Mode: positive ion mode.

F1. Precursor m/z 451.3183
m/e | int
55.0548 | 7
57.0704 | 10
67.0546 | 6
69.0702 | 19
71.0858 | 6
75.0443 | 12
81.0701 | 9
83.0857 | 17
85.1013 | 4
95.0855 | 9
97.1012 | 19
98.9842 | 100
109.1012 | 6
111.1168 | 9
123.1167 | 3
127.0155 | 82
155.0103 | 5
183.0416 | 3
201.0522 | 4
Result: The ion is C23H48O6P+. Class: Glycerophospholipids. (p = 0.94). Eluted at 465 s.
Annotated peaks: m/z 55.0548 C4H7+; m/z 57.0704 C4H9+; m/z 67.0546 C5H7+; m/z 69.0702 C5H9+; m/z 71.0858 C5H11+; m/z 75.0443 C3H7O2+; m/z 81.0701 C6H9+; m/z 83.0857 C6H11+; m/z 95.0855 C7H11+; m/z 97.1012 C7H13+; m/z 98.9842 H4O4P+; m/z 109.1012 C8H13+; m/z 111.1168 C8H15+; m/z 127.0155 C2H8O4P+; m/z 155.0103 C3H8O5P+

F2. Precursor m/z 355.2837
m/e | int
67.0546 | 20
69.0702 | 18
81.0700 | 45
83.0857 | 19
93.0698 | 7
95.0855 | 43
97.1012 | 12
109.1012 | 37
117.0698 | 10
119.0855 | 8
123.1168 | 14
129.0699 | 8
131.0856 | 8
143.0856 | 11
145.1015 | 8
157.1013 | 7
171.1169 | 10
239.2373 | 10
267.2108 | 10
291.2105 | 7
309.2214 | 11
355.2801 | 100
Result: The ion is C21H39O4+. (p = 1.00). Eluted at 446 s.
Annotated peaks: m/z 67.0546 C5H7+; m/z 69.0702 C5H9+; m/z 81.0700 C6H9+; m/z 83.0857 C6H11+; m/z 93.0698 C7H9+; m/z 95.0855 C7H11+; m/z 97.1012 C7H13+; m/z 109.1012 C8H13+; m/z 117.0698 C9H9+; m/z 119.0855 C9H11+; m/z 123.1168 C9H15+; m/z 129.0699 C10H9+; m/z 131.0856 C10H11+; m/z 143.0856 C11H11+; m/z 145.1015 C11H13+; m/z 157.1013 C12H13+; m/z 171.1169 C13H15+; m/z 239.2373 C16H31O+; m/z 267.2108 C20H27+ loss of CH12O4; m/z 355.2801 C21H39O4+ (precursor)

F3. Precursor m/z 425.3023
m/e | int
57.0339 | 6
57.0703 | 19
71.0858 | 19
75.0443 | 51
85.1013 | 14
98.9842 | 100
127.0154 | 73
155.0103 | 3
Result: Ion C21H46O6P+, likely [M+H]+ of C21H45O6P; structure open. Class: Glycerophospholipids. (p = 0.99). Eluted at 474 s.
Annotated peaks: m/z 57.0339 C3H5O+; m/z 57.0703 C4H9+; m/z 71.0858 C5H11+; m/z 75.0443 C3H7O2+; m/z 85.1013 C6H13+; m/z 98.9842 H4O4P+; m/z 127.0154 C2H8O4P+
Structure candidates for C21H45O6P [M+H]+, most likely first: CCCCCCCCCCCCCCCCOCC(O)COP(=O)(O)OCC (in silico), p=16%; none of these, p=84%

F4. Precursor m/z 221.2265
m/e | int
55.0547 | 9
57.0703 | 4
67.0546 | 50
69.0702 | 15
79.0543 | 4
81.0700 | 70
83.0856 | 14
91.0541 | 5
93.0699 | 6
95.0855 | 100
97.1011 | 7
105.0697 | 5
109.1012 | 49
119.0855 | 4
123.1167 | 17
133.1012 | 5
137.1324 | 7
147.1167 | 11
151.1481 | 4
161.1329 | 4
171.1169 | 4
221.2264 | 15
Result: The ion is C16H29+. (p = 1.00). Eluted at 463 s.
Annotated peaks: m/z 55.0547 C4H7+; m/z 57.0703 C4H9+; m/z 67.0546 C5H7+; m/z 69.0702 C5H9+; m/z 79.0543 C6H7+; m/z 81.0700 C6H9+; m/z 83.0856 C6H11+; m/z 93.0699 C7H9+; m/z 95.0855 C7H11+; m/z 97.1011 C7H13+; m/z 109.1012 C8H13+; m/z 123.1167 C9H15+ loss of C7H14; m/z 137.1324 C10H17+ loss of C6H12; m/z 151.1481 C11H19+ loss of C5H10; m/z 221.2264 C16H29+ (precursor)

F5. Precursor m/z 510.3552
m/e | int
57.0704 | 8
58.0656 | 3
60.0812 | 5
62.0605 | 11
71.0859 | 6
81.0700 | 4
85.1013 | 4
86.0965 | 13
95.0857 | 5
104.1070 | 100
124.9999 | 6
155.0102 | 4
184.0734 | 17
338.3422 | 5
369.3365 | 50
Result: Tentative composition C25H53NO7P+. Another ion of the same compound would help confirm this. (p = 0.81). Eluted at 445 s.
Annotated peaks: m/z 57.0704 C4H9+; m/z 60.0812 C3H10N+; m/z 62.0605 C2H8NO+; m/z 71.0859 C5H11+; m/z 85.1013 C6H13+; m/z 86.0965 C5H12N+; m/z 95.0857 C7H11+; m/z 104.1070 C5H14NO+; m/z 124.9999 C2H6O4P+; m/z 155.0102 C3H8O5P+; m/z 184.0734 C5H15NO4P+; m/z 338.3422 C22H44NO+; m/z 369.3365 C23H45O3+

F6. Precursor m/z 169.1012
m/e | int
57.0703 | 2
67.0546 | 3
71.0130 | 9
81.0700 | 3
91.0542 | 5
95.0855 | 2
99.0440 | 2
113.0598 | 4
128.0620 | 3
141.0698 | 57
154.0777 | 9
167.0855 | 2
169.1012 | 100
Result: The ion is C13H13+. (p = 1.00). Eluted at 452 s.
Annotated peaks: m/z 67.0546 C5H7+; m/z 81.0700 C6H9+ loss of C7H4; m/z 91.0542 C7H7+ loss of C6H6; m/z 141.0698 C11H9+ loss of C2H4; m/z 154.0777 C12H10+•; m/z 169.1012 C13H13+ (precursor)

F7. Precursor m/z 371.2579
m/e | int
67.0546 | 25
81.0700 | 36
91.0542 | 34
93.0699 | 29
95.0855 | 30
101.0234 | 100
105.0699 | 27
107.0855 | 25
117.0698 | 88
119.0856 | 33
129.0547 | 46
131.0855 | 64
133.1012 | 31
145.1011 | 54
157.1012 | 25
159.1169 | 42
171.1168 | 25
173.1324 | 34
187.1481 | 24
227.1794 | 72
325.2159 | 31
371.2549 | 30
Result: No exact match. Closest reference: FA 20:5;O ([M+H-H2O]+ 301.2162), shifted by +70.0419 (+C4H6O). (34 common, 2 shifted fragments) That gives C24H35O3+. The scaffold is a hypothesis. Eluted at 483 s.
Annotated peaks: m/z 67.0546 C5H7+; m/z 81.0700 C6H9+; m/z 91.0542 C7H7+; m/z 93.0699 C7H9+; m/z 95.0855 C7H11+; m/z 105.0699 C8H9+; m/z 107.0855 C8H11+; m/z 117.0698 C9H9+; m/z 119.0856 C9H11+; m/z 131.0855 C10H11+; m/z 133.1012 C10H13+; m/z 145.1011 C11H13+; m/z 157.1012 C12H13+; m/z 159.1169 C12H15+; m/z 171.1168 C13H15+; m/z 173.1324 C13H17+; m/z 187.1481 C14H19+; m/z 325.2159 C22H29O2+ loss of C2H6O; m/z 371.2549 C24H35O3+ (precursor)

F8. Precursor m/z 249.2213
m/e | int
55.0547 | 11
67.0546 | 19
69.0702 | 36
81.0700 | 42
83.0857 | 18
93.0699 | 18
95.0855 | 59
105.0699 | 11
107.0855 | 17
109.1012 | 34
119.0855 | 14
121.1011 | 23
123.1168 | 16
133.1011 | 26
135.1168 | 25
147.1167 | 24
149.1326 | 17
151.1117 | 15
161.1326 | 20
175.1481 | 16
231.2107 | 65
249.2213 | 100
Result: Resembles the [M+H-H2O]+ spectrum of FA 18:2 (m/z 263.2369); the precursor differs by -CH2. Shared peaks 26, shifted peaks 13. Ion formula C17H29O+. Eluted at 478 s.
Annotated peaks: m/z 67.0546 C5H7+; m/z 69.0702 C5H9+; m/z 81.0700 C6H9+; m/z 83.0857 C6H11+; m/z 93.0699 C7H9+; m/z 95.0855 C7H11+; m/z 105.0699 C8H9+; m/z 107.0855 C8H11+; m/z 109.1012 C8H13+; m/z 119.0855 C9H11+; m/z 121.1011 C9H13+; m/z 123.1168 C9H15+; m/z 133.1011 C10H13+; m/z 135.1168 C10H15+; m/z 147.1167 C11H15+; m/z 149.1326 C11H17+; m/z 151.1117 C10H15O+ loss of C7H14; m/z 161.1326 C12H17+ loss of C5H12O; m/z 175.1481 C13H19+ loss of C4H10O; m/z 231.2107 C17H27+ loss of H2O; m/z 249.2213 C17H29O+ (precursor)

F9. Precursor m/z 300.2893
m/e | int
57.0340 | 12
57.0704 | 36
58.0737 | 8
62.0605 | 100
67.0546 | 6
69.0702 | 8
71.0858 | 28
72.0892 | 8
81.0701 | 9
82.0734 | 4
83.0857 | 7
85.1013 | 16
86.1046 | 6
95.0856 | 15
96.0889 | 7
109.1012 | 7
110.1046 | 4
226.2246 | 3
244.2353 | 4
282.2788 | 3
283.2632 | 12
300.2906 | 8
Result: Level 3: NAE 16:0 | C18H37NO2 | [M+H]+. Eluted at 439 s.
Annotated peaks: m/z 57.0340 C3H5O+; m/z 57.0704 C4H9+; m/z 62.0605 C2H8NO+; m/z 67.0546 C5H7+; m/z 69.0702 C5H9+; m/z 71.0858 C5H11+; m/z 81.0701 C6H9+; m/z 83.0857 C6H11+; m/z 85.1013 C6H13+; m/z 95.0856 C7H11+; m/z 109.1012 C8H13+; m/z 283.2632 C18H35O2+ loss of NH3; m/z 300.2906 C18H38NO2+ (precursor)

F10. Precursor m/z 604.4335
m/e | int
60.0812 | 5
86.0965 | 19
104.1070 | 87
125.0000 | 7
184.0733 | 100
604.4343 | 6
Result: [M+H]+ of LPC 24:2, C32H62NO7P (rule-based lipid annotation). The chain is known only by its carbons and double bonds. Eluted at 479 s.
Annotated peaks: m/z 60.0812 C3H10N+; m/z 86.0965 C5H12N+; m/z 104.1070 C5H14NO+; m/z 125.0000 C2H6O4P+; m/z 184.0733 C5H15NO4P+; m/z 604.4343 C32H63NO7P+ (precursor)

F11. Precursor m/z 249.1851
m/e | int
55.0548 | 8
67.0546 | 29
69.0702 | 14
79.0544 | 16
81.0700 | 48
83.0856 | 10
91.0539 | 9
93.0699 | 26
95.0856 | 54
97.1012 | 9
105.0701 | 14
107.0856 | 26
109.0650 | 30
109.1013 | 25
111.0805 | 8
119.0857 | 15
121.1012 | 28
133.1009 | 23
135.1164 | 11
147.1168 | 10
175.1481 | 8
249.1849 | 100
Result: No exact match. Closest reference: b-Caryophyllene oxide, C=C1CCC2OC2(C)CCC2C1CC2(C)C ([M+H]+ 221.1900), shifted by +27.9949 (+CO). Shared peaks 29, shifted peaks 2. So [M+H]+ of C16H24O2. Treat the relationship as a lead only. Eluted at 486 s.
Annotated peaks: m/z 55.0548 C4H7+; m/z 67.0546 C5H7+; m/z 69.0702 C5H9+; m/z 79.0544 C6H7+; m/z 81.0700 C6H9+; m/z 83.0856 C6H11+; m/z 91.0539 C7H7+; m/z 93.0699 C7H9+; m/z 95.0856 C7H11+; m/z 97.1012 C7H13+; m/z 105.0701 C8H9+; m/z 107.0856 C8H11+; m/z 109.0650 C7H9O+; m/z 109.1013 C8H13+; m/z 111.0805 C7H11O+; m/z 119.0857 C9H11+; m/z 121.1012 C9H13+; m/z 133.1009 C10H13+; m/z 135.1164 C10H15+; m/z 147.1168 C11H15+; m/z 175.1481 C13H19+ loss of C3H6O2; m/z 249.1849 C16H25O2+ (precursor)

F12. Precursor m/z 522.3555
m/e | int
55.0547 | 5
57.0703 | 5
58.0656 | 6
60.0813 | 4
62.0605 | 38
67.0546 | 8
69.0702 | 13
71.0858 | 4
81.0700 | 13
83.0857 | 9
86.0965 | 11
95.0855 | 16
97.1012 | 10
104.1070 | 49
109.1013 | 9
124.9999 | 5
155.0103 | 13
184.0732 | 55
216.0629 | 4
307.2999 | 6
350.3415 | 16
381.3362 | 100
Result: The ion is C26H53NO7P+. Class: Glycerophospholipids. (p = 1.00). Eluted at 438 s.
Annotated peaks: m/z 55.0547 C4H7+; m/z 57.0703 C4H9+; m/z 58.0656 C3H8N+; m/z 60.0813 C3H10N+; m/z 62.0605 C2H8NO+; m/z 67.0546 C5H7+; m/z 69.0702 C5H9+; m/z 81.0700 C6H9+; m/z 83.0857 C6H11+; m/z 86.0965 C5H12N+; m/z 95.0855 C7H11+; m/z 97.1012 C7H13+; m/z 104.1070 C5H14NO+; m/z 109.1013 C8H13+; m/z 124.9999 C2H6O4P+; m/z 155.0103 C3H8O5P+; m/z 184.0732 C5H15NO4P+; m/z 307.2999 C21H39O+; m/z 350.3415 C23H44NO+; m/z 381.3362 C24H45O3+

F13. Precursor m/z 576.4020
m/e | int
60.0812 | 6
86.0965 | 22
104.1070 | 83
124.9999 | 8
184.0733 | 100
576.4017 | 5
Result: Level 3: LPC 22:2 | C30H58NO7P | [M+H]+. Eluted at 435 s.
Annotated peaks: m/z 60.0812 C3H10N+; m/z 86.0965 C5H12N+; m/z 104.1070 C5H14NO+; m/z 124.9999 C2H6O4P+; m/z 184.0733 C5H15NO4P+; m/z 576.4017 C30H59NO7P+ (precursor)

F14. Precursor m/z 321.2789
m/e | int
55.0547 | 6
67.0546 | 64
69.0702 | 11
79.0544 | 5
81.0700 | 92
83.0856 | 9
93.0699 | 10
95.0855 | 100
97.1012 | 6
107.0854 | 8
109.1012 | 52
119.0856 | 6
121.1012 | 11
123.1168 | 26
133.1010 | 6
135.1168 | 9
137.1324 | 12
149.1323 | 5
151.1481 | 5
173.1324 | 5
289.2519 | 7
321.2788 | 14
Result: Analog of FA 18:3; mass difference +42.0470, +C3H6. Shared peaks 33, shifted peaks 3. Ion C21H37O2+, neutral C21H36O2. Most simply C3H6 more (longer chain), position undetermined. Eluted at 476 s.
Annotated peaks: m/z 55.0547 C4H7+; m/z 67.0546 C5H7+; m/z 69.0702 C5H9+; m/z 79.0544 C6H7+; m/z 81.0700 C6H9+; m/z 83.0856 C6H11+; m/z 93.0699 C7H9+; m/z 95.0855 C7H11+; m/z 97.1012 C7H13+; m/z 107.0854 C8H11+; m/z 109.1012 C8H13+; m/z 119.0856 C9H11+; m/z 121.1012 C9H13+; m/z 123.1168 C9H15+; m/z 133.1010 C10H13+; m/z 135.1168 C10H15+; m/z 137.1324 C10H17+; m/z 149.1323 C11H17+; m/z 151.1481 C11H19+; m/z 173.1324 C13H17+; m/z 321.2788 C21H37O2+ (precursor)

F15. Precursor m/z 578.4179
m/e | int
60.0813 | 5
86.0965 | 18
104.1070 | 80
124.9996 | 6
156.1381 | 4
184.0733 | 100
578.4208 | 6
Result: [M+H]+ of LPC 22:1, C30H60NO7P (rule-based lipid annotation). Eluted at 482 s.
Annotated peaks: m/z 60.0813 C3H10N+; m/z 86.0965 C5H12N+; m/z 104.1070 C5H14NO+; m/z 124.9996 C2H6O4P+; m/z 184.0733 C5H15NO4P+; m/z 578.4208 C30H61NO7P+ (precursor)

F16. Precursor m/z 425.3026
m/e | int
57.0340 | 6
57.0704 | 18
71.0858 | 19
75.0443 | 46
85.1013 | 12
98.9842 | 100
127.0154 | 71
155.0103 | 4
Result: Ion C21H46O6P+, likely [M+H]+ of C21H45O6P; structure open. Class: Glycerophospholipids. (p = 0.99). Eluted at 451 s.
Annotated peaks: m/z 57.0340 C3H5O+; m/z 57.0704 C4H9+; m/z 71.0858 C5H11+; m/z 75.0443 C3H7O2+; m/z 85.1013 C6H13+; m/z 98.9842 H4O4P+; m/z 127.0154 C2H8O4P+
Structure candidates for C21H45O6P [M+H]+, most likely first: CCCCCCCCCCCCCCCCOCC(O)COP(=O)(O)OCC (in silico), p=16%; none of these, p=84%

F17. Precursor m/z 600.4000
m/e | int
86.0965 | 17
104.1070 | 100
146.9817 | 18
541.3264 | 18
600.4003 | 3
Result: [M+Na]+ of LPC 22:1, C30H60NO7P. (p = 0.94). Eluted at 465 s.
Annotated peaks: m/z 86.0965 C5H12N+; m/z 104.1070 C5H14NO+; m/z 146.9817 C2H5NaO4P+; m/z 541.3264 C27H51NaO7P+ loss of C3H9N; m/z 600.4003 C30H60NNaO7P+ (precursor)

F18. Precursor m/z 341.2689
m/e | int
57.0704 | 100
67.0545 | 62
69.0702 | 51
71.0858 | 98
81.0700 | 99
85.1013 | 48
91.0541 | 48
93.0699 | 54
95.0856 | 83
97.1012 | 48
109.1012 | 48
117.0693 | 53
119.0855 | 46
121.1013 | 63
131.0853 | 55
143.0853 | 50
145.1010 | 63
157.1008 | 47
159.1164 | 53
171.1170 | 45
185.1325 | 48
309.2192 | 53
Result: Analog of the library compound (CC1CCC2(CO)C(C(=O)O)=CCCC2C1(C)CCC(CO)CCO); mass difference -13.9793, +H2 -O. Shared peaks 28, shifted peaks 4. That gives C20H36O4 ([M+H]+). The link is tentative. Eluted at 493 s.
Annotated peaks: m/z 57.0704 C4H9+; m/z 67.0545 C5H7+; m/z 69.0702 C5H9+; m/z 71.0858 C5H11+; m/z 81.0700 C6H9+; m/z 91.0541 C7H7+; m/z 93.0699 C7H9+; m/z 95.0856 C7H11+; m/z 97.1012 C7H13+; m/z 109.1012 C8H13+; m/z 117.0693 C9H9+; m/z 119.0855 C9H11+; m/z 121.1013 C9H13+; m/z 131.0853 C10H11+; m/z 143.0853 C11H11+; m/z 145.1010 C11H13+; m/z 157.1008 C12H13+; m/z 159.1164 C12H15+; m/z 171.1170 C13H15+; m/z 185.1325 C14H17+

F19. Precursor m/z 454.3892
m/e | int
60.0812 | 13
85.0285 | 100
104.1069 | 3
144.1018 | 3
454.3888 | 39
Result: Lipid: CAR 20:1 (C27H51NO4, [M+H]+). Eluted at 459 s.
Annotated peaks: m/z 60.0812 C3H10N+; m/z 85.0285 C4H5O2+; m/z 454.3888 C27H52NO4+ (precursor)

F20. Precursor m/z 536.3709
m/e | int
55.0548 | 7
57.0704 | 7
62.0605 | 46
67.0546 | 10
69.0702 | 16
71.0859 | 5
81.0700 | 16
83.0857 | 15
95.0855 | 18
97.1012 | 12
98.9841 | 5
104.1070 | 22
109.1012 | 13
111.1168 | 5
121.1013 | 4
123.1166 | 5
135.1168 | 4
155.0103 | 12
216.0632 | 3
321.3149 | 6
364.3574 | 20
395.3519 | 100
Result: Lipid: LPE 22:1 (C27H54NO7P, [M+H]+). Eluted at 457 s.
Annotated peaks: m/z 55.0548 C4H7+; m/z 57.0704 C4H9+; m/z 62.0605 C2H8NO+; m/z 67.0546 C5H7+; m/z 69.0702 C5H9+; m/z 71.0859 C5H11+; m/z 81.0700 C6H9+; m/z 83.0857 C6H11+; m/z 95.0855 C7H11+; m/z 97.1012 C7H13+; m/z 98.9841 H4O4P+; m/z 109.1012 C8H13+; m/z 111.1168 C8H15+; m/z 121.1013 C9H13+; m/z 123.1166 C9H15+; m/z 155.0103 C3H8O5P+; m/z 321.3149 C22H41O+; m/z 364.3574 C24H46NO+; m/z 395.3519 C25H47O3+

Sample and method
Source given for the study: environmental samples
Acquired on: Q Exactive
Preparation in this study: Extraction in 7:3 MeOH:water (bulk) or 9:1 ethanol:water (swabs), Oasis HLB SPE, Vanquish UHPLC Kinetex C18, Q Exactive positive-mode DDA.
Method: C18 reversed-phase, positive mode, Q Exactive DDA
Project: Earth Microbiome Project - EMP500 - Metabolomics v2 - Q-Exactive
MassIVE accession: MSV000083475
